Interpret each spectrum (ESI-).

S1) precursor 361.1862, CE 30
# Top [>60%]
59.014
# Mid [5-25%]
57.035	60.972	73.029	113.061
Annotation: Assigned ions: 59.014 C2H3O2-, 57.035 C3H5O-. Ion formula C17H29O8-; adduct and structure open. Retention 273 s.

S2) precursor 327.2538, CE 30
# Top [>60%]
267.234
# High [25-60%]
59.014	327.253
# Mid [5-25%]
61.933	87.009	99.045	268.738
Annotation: Fragments: 267.234 C17H31O2-, 99.045 C5H7O2-, 87.009 C3H3O3-, 59.014 C2H3O2-. Ion formula C19H35O4-; adduct and structure open. Retention 274 s.

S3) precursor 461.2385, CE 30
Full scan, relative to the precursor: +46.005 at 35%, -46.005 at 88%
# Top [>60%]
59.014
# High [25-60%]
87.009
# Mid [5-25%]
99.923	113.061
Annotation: Ion formula C22H37O10-; adduct and structure open. Retention 277 s.

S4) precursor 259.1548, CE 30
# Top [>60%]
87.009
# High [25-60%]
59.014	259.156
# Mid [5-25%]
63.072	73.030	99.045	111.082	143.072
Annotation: Ion formula C13H23O5-; adduct and structure open. Retention 275 s.

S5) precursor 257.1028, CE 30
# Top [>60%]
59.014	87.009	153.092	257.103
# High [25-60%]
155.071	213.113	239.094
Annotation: Ion formula C12H17O6-; adduct and structure open. Retention 278 s.

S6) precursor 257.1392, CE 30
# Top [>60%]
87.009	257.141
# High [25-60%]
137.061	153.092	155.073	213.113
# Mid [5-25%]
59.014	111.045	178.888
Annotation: Ion formula C13H21O5-; adduct and structure open. Retention 275 s.

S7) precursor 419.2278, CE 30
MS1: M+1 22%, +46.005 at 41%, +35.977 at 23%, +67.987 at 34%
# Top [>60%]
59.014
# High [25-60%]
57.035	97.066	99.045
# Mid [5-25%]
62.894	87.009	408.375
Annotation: Tentative composition C20H35O9-. Retention 275 s.

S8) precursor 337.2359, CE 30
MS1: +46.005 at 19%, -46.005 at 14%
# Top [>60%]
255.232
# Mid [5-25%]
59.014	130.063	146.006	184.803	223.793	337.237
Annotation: Unknown. Retention 275 s.

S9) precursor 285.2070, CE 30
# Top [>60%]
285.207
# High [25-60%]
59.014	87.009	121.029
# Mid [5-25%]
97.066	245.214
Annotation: Peaks explained: 121.029 C7H5O2-, 97.066 C6H9O-, 87.009 C3H3O3-, 59.014 C2H3O2-. Ion formula C16H29O4-; adduct and structure open. Retention 276 s.

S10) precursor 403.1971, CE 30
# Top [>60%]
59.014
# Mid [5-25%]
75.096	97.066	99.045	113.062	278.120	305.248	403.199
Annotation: Ion formula C19H31O9-; adduct and structure open. Retention 274 s.

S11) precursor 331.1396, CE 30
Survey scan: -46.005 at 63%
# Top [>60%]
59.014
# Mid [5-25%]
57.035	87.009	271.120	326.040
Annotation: Fragments: 87.009 C3H3O3-, 59.014 C2H3O2-. Ion formula C15H23O8-; adduct and structure open. Retention 273 s.

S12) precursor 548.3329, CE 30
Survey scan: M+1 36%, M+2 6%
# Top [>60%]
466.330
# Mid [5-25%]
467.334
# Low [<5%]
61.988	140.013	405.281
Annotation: No confident match or formula. Retention 275 s.

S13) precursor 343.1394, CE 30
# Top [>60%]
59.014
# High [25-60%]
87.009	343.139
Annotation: Main product ions: 87.009 C3H3O3-, 59.014 C2H3O2-. Ion formula C16H23O8-; adduct and structure open. Retention 275 s.

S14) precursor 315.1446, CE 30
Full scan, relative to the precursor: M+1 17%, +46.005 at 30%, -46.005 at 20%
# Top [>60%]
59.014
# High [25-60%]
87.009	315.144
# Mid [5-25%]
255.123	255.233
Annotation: Ion formula C15H23O7-; adduct and structure open. This ion alone may not settle the call. Retention 275 s.

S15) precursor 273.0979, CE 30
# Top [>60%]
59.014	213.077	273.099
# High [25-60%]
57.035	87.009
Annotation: Peaks explained: 213.077 C10H13O5-, 87.009 C3H3O3-, 59.014 C2H3O2-, 57.035 C3H5O-. Ion formula C12H17O7-; adduct and structure open. Retention 273 s.

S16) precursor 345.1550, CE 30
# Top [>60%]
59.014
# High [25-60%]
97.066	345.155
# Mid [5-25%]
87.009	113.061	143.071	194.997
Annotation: Peaks explained: 97.066 C6H9O-, 87.009 C3H3O3-, 59.014 C2H3O2-. Ion formula C16H25O8-; adduct and structure open. Retention 276 s.

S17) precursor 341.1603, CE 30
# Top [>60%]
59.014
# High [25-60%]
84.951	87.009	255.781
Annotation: Ion formula C17H25O7-; adduct and structure open. Retention 277 s.

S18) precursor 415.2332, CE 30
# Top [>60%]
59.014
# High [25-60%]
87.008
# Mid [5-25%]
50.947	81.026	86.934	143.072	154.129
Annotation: Ion formula C21H35O8-; adduct and structure open. Retention 277 s.

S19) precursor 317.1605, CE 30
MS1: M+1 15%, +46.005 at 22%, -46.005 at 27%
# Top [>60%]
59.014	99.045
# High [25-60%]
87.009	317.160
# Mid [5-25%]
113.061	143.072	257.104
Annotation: Ion formula C15H25O7-; adduct and structure open. Retention 275 s.

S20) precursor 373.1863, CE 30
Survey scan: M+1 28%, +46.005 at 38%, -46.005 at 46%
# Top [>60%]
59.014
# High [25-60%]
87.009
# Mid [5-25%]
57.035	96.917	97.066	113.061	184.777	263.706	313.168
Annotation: Ion formula C18H29O8-; adduct and structure open. Retention 275 s.

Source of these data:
Sample origin: Caenorhabditis elegans
MS platform: Thermo Orbitrap ID-X Tribrid
Run details: material: whole worms (day 1 adults); time: day 1 adult; medium: NGM plates with OP50, 51 mM NaCl; method: negative mode lipidomics, C18; genotype: wild type; sample source: C.Elegans tissue
Title: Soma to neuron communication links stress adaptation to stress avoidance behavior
